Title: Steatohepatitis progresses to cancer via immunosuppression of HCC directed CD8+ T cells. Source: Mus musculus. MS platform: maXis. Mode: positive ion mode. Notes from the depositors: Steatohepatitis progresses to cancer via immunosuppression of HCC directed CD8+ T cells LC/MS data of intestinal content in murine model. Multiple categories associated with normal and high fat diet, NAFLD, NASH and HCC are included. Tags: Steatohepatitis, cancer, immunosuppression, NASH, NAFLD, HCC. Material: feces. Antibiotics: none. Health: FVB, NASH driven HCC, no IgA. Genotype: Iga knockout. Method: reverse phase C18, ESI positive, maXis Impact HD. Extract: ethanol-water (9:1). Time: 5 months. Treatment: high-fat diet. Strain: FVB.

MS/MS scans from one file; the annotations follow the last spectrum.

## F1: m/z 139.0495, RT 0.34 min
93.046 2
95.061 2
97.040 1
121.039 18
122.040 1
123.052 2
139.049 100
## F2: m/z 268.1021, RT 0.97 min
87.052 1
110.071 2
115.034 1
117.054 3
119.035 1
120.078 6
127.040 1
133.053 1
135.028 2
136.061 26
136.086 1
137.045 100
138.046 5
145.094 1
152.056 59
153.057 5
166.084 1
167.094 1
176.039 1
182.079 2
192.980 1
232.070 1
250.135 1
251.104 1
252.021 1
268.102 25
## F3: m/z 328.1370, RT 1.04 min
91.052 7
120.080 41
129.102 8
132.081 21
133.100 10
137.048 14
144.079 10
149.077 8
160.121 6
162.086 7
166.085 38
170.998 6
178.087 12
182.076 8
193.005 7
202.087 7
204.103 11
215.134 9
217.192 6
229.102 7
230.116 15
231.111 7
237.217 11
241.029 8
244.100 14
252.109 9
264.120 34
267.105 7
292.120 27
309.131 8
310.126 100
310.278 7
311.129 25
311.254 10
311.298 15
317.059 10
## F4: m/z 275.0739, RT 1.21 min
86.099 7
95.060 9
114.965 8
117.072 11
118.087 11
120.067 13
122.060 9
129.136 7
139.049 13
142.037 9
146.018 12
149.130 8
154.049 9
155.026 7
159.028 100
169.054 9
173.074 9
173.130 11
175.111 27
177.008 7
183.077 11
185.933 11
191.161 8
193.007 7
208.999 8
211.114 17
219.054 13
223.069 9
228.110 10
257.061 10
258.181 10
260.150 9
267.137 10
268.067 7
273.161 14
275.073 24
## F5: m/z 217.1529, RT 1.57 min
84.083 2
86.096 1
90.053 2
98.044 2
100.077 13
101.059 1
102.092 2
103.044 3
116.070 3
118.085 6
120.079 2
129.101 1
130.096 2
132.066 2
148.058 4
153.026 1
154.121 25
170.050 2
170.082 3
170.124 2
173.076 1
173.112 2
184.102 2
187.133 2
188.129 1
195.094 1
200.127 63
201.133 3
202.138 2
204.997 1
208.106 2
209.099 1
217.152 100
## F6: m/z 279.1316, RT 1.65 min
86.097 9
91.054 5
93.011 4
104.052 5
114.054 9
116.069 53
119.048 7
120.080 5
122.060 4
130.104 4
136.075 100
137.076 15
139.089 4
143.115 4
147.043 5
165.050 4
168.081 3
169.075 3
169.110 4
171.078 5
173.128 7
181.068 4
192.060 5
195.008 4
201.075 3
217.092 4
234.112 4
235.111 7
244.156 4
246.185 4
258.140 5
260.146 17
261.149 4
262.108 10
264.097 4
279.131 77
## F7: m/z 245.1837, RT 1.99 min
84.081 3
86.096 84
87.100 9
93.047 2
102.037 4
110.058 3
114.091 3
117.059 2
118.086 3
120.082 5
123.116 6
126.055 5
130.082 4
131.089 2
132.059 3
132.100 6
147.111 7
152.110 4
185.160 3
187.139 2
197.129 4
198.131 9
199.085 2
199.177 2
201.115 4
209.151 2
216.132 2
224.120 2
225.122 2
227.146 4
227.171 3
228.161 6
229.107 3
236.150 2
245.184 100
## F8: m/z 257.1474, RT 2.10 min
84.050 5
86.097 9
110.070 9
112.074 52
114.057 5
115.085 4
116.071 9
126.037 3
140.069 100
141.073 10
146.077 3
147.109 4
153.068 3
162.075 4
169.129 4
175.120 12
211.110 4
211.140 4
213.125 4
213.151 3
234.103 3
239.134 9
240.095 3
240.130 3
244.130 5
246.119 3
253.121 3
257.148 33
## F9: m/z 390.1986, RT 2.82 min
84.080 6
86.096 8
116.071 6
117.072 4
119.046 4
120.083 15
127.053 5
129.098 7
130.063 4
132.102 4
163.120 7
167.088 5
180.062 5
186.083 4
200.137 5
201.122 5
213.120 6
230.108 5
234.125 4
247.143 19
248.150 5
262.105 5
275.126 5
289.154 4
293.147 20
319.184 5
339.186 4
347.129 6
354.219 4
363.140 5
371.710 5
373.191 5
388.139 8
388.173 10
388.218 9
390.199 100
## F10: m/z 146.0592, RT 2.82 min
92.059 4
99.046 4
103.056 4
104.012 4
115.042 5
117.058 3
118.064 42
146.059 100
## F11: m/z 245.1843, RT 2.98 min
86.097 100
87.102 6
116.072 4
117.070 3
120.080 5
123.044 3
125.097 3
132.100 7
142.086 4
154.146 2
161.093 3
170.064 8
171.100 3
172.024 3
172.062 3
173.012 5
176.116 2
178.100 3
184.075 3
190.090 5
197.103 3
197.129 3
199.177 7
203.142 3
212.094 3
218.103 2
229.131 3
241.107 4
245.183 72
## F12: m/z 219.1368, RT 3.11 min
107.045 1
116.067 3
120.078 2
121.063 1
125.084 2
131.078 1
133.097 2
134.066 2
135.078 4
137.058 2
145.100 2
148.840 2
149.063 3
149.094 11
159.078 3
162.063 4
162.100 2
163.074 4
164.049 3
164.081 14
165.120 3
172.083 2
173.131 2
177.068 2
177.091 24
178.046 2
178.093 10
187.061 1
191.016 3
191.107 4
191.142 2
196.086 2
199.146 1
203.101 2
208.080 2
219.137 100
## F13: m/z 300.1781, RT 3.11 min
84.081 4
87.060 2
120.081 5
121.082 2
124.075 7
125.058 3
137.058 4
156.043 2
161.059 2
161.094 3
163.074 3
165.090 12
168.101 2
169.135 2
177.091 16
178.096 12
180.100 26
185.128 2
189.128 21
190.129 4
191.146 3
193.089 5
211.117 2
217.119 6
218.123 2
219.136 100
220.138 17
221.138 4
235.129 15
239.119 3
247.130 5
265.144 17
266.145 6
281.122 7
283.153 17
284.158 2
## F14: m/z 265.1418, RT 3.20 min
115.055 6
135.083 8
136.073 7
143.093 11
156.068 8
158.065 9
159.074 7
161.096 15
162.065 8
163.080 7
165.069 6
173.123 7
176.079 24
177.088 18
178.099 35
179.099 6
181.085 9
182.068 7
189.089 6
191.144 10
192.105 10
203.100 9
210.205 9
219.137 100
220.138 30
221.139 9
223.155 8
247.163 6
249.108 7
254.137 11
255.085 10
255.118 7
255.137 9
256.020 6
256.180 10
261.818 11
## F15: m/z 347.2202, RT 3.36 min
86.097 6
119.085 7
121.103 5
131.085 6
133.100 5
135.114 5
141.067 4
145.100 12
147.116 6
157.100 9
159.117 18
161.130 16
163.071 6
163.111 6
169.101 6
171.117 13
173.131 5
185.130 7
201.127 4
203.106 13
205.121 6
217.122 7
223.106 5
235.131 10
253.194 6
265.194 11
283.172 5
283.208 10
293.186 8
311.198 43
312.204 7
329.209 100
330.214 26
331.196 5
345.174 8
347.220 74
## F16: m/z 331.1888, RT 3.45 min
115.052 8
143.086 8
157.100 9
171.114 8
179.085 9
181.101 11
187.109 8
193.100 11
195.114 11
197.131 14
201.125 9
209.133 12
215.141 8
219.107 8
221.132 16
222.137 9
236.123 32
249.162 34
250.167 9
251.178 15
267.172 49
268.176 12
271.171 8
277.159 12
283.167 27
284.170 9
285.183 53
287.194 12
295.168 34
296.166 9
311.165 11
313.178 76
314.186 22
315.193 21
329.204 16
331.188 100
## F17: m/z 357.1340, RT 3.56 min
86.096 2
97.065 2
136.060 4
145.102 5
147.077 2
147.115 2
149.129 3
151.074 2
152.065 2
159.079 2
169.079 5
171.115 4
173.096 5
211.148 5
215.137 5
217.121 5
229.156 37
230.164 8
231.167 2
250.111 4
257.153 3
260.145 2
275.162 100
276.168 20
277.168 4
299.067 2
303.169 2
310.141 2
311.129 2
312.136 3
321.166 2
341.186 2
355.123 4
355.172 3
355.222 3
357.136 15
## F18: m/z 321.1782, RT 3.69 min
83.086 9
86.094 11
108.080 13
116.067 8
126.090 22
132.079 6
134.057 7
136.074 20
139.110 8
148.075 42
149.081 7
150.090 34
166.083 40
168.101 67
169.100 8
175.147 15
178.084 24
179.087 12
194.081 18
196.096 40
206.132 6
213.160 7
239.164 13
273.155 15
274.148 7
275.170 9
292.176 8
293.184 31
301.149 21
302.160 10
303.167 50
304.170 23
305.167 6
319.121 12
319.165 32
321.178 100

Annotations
F1 (139.0495): [M+H]+ of Urocanic acid (C6H6N2O2); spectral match. n1c[nH]cc1C=CC(=O)O.
Peak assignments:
  93.046 C5H5N2+ (CH2O2 lost)
  95.061 C5H7N2+ (CO2 lost)
  97.040 C4H5N2O+ (C2H2O lost)
  121.039 C6H5N2O+ (H2O lost)
  139.049 precursor
F2 (268.1021): C10H14N5O4+; most likely C10H13N5O4 as [M+H]+. No structure assigned. (p = 0.97).
Peak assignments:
  136.061 C5H6N5+
  137.045 C5H5N4O+
  152.056 C5H6N5O+
  268.102 precursor
Candidates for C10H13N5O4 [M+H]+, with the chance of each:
  2'-Deoxyguanosine, N=c1nc(O)c2ncn(C3CC(O)C(CO)O3)c2[nH]1, p=0.14
  something else, p=0.86
F3 (328.1370): C15H22NO7+; most likely C15H21NO7 as [M+H]+. No structure assigned. Class: Carboxylic acids and derivatives.
Peak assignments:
  120.080 C8H10N+
  132.081 C9H10N+
  133.100 C10H13+
  144.079 C10H10N+
  166.085 C9H12NO2+
  178.087 C10H12NO2+
  202.087 C12H12NO2+
  204.103 C12H14NO2+
  230.116 C14H16NO2+ (CH6O5 lost)
  252.109 C9H18NO7+ (C6H4 lost)
  264.120 C14H18NO4+ (CH2O2 + H2O lost)
  292.120 C15H18NO5+ (2 H2O lost)
  310.126 C15H20NO6+ (H2O lost)
Candidates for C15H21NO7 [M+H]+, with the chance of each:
  O=CC(NC(Cc1ccccc1)C(=O)O)C(O)C(O)C(O)CO, p=0.20
  something else, p=0.80
F4 (275.0739): C10H12N4NaO4+; most likely C10H12N4O4 as [M+Na]+. No structure assigned. This ion alone may not settle the call.
Peak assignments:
  95.060 C5H7N2+
  122.060 C7H8NO+
  142.037 C6H5N3Na+
  154.049 C7H8NO3+
  159.028 C5H4N4NaO+
  183.077 C8H11N2O3+ (C2HN2NaO lost)
  275.073 precursor
F5 (217.1529): C10H21N2O3+; most likely C10H20N2O3 as [M+H]+. No structure assigned. Class: Carboxylic acids and derivatives.
Peak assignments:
  100.077 C5H10NO+
  116.070 C5H10NO2+
  118.085 C5H12NO2+ (C5H9NO lost)
  154.121 C9H16NO+ (CH5NO2 lost)
  200.127 C10H18NO3+ (NH3 lost)
  217.152 precursor
Candidates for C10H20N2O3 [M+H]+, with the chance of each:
  2-(5-aminopentanoylamino)-3-methylbutanoic acid, CC(C)C(NC(=O)CCCCN)C(=O)O, p=0.14
  something else, p=0.86
F6 (279.1316): Level 3: C14H18N2O4 | [M+H]+ | tyrosyl-proline or isomer | NC(Cc1ccc(O)cc1)C(=O)N1CCCC1C(=O)O. Belongs to Organic acids and derivatives / Carboxylic acids and derivatives.
Peak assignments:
  86.097 C5H12N+
  91.054 C7H7+
  114.054 C5H8NO2+
  116.069 C5H10NO2+
  119.048 C8H7O+
  120.080 C8H10N+
  136.075 C8H10NO+
  147.043 C9H7O2+
  234.112 C13H16NO3+ (CH3NO lost)
  262.108 C14H16NO4+ (NH3 lost)
  279.131 precursor
F7 (245.1837): C12H25N2O3+; most likely C12H24N2O3 as [M+H]+. No structure assigned. Class: Carboxylic acids and derivatives. (p = 0.90).
Peak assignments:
  86.096 C5H12N+
  120.082 C8H10N+
  123.116 C9H15+
  126.055 C6H8NO2+
  132.100 C6H14NO2+
  147.111 C6H15N2O2+ (C6H10O lost)
  197.129 C10H17N2O2+ (C2H8O lost)
  228.161 C12H22NO3+ (NH3 lost)
  245.184 precursor
Candidates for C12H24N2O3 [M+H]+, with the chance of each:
  Leucylleucine, CC(C)CC(N)C(=O)NC(CC(C)C)C(=O)O, p=0.23
  H-Leu-Ile-OH, CCC(C)C(NC(=O)C(N)CC(C)C)C(=O)O, p=0.08
  something else, p=0.69
F8 (257.1474): Ion formula C12H21N2O4+; adduct and structure open. Class: Carboxylic acids and derivatives.
Peak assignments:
  86.097 C5H12N+
  112.074 C6H10NO+
  116.071 C5H10NO2+
  140.069 C7H10NO2+
  162.075 C6H12NO4+ (C6H9N lost)
  257.148 precursor
F9 (390.1986): C18H29N3NaO5+; most likely C18H29N3O5 as [M+Na]+. No structure assigned. This ion alone may not settle the call.
Peak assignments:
  84.080 C5H10N+
  86.096 C5H12N+
  116.071 C5H10NO2+
  127.053 C10H7+
  130.063 C7H9NNa+
  132.102 C6H14NO2+
  163.120 C8H16N2Na+
  186.083 C5H13N3NaO3+
  213.120 C8H18N2NaO3+
  230.108 C7H17N3NaO4+
  248.150 C11H22NO5+
  289.154 C16H21N2O3+
  319.184 C17H28NaO4+ (CHN3O lost)
  390.199 precursor
F10 (146.0592): Ion formula C9H8NO+; adduct and structure open.
Peak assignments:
  118.064 C8H8N+ (CO lost)
  146.059 precursor
F11 (245.1843): C12H25N2O3+; most likely C12H24N2O3 as [M+H]+. No structure assigned. Class: Carboxylic acids and derivatives.
Peak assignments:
  86.097 C5H12N+
  120.080 C8H10N+
  132.100 C6H14NO2+
  245.183 precursor
Candidates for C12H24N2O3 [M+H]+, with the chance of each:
  Leucylleucine, CC(C)CC(N)C(=O)NC(CC(C)C)C(=O)O, p=0.26
  H-Leu-Ile-OH, CCC(C)C(NC(=O)C(N)CC(C)C)C(=O)O, p=0.11
  H-Ile-Leu-OH, CCC(C)C(N)C(=O)NC(CC(C)C)C(=O)O, p=0.06
  something else, p=0.57
F12 (219.1368): Ion formula C14H19O2+; adduct and structure open. (p = 0.99).
Peak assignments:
  121.063 C8H9O+ (C6H10O lost)
  137.058 C8H9O2+ (C6H10 lost)
  145.100 C11H13+ (C3H6O2 lost)
  149.094 C10H13O+ (C4H6O lost)
  163.074 C10H11O2+ (C4H8 lost)
  173.131 C13H17+ (CH2O2 lost)
  177.091 C11H13O2+ (C3H6 lost)
  191.107 C12H15O2+ (C2H4 lost)
  191.142 C13H19O+ (CO lost)
  219.137 precursor
F13 (300.1781): Ion formula C15H26NO5+; adduct and structure open.
Peak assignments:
  137.058 C8H9O2+
  165.090 C10H13O2+
  180.100 C10H14NO2+
  189.128 C13H17O+
  219.136 C14H19O2+ (CH7NO3 lost)
  247.130 C15H19O3+ (2 H2O + NH3 lost)
  265.144 C15H21O4+ (H2O + NH3 lost)
  283.153 C15H23O5+ (NH3 lost)
F14 (265.1418): Ion formula C15H21O4+; adduct and structure open.
Peak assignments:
  115.055 C9H7+
  161.096 C11H13O+
  165.069 C13H9+
  181.085 C10H13O3+ (C5H8O lost)
  189.089 C12H13O2+ (C3H8O2 lost)
  219.137 C14H19O2+ (CH2O2 lost)
F15 (347.2202): C21H31O4+; most likely C21H30O4 as [M+H]+. No structure assigned. (p = 0.70).
Peak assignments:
  119.085 C9H11+
  131.085 C10H11+
  133.100 C10H13+
  145.100 C11H13+
  147.116 C11H15+
  157.100 C12H13+
  159.117 C12H15+
  163.111 C11H15O+
  169.101 C13H13+
  171.117 C13H15+
  173.131 C13H17+
  201.127 C14H17O+
  203.106 C13H15O2+
  205.121 C13H17O2+
  217.122 C14H17O2+
  235.131 C14H19O3+
  253.194 C19H25+ (C2H6O4 lost)
  265.194 C20H25+ (CH6O4 lost)
  311.198 C21H27O2+ (2 H2O lost)
  329.209 C21H29O3+ (H2O lost)
  347.220 precursor
Candidates, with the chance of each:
  CC12CCC(O)CC1=CCC1C2CCC2(C)C1CC1OC12C(=O)CO as [M+H]+, p=0.23
  CC12CCC(O)CC1=CCC1C2CCC2(C)C3C4COC12OC3CO4 as [M+H]+, p=0.10
  3a,11b,21-Trihydroxy-20-oxo-5b-pregnan-18-al, CC12CCC(O)CC1CCC1C2C(O)CC2(C=O)C(C(=O)CO)CCC12 as [M+H-H2O]+, p=0.04
  something else, p=0.63
F16 (331.1888): Ion formula C20H27O4+; adduct and structure open. (p = 0.98).
Peak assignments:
  143.086 C11H11+
  157.100 C12H13+
  179.085 C14H11+
  181.101 C14H13+
  195.114 C15H15+
  197.131 C15H17+
  201.125 C14H17O+
  209.133 C16H17+
  215.141 C15H19O+
  221.132 C17H17+
  249.162 C19H21+ (CH6O4 lost)
  251.178 C19H23+ (CH4O4 lost)
  267.172 C19H23O+ (CH2O2 + H2O lost)
  271.171 C18H23O2+ (C2H4O2 lost)
  277.159 C20H21O+ (3 H2O lost)
  283.167 C19H23O2+ (CH4O2 lost)
  285.183 C19H25O2+ (CH2O2 lost)
  295.168 C20H23O2+ (2 H2O lost)
  313.178 C20H25O3+ (H2O lost)
  331.188 precursor
F17 (357.1340): No annotation.
F18 (321.1782): C17H25N2O4+; most likely C17H24N2O4 as [M+H]+. No structure assigned. (p = 0.94).
Peak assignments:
  83.086 C6H11+
  108.080 C7H10N+
  126.090 C7H12NO+
  132.079 C9H10N+
  136.074 C8H10NO+
  148.075 C9H10NO+
  150.090 C9H12NO+
  168.101 C9H14NO2+
  169.100 C13H13+
  175.147 C13H19+
  194.081 C10H12NO3+
  196.096 C10H14NO3+
  213.160 C11H21N2O2+
  239.164 C14H23O3+ (C3H2N2O lost)
  293.184 C16H25N2O3+ (CO lost)
  303.167 C17H23N2O3+ (H2O lost)
  321.178 precursor
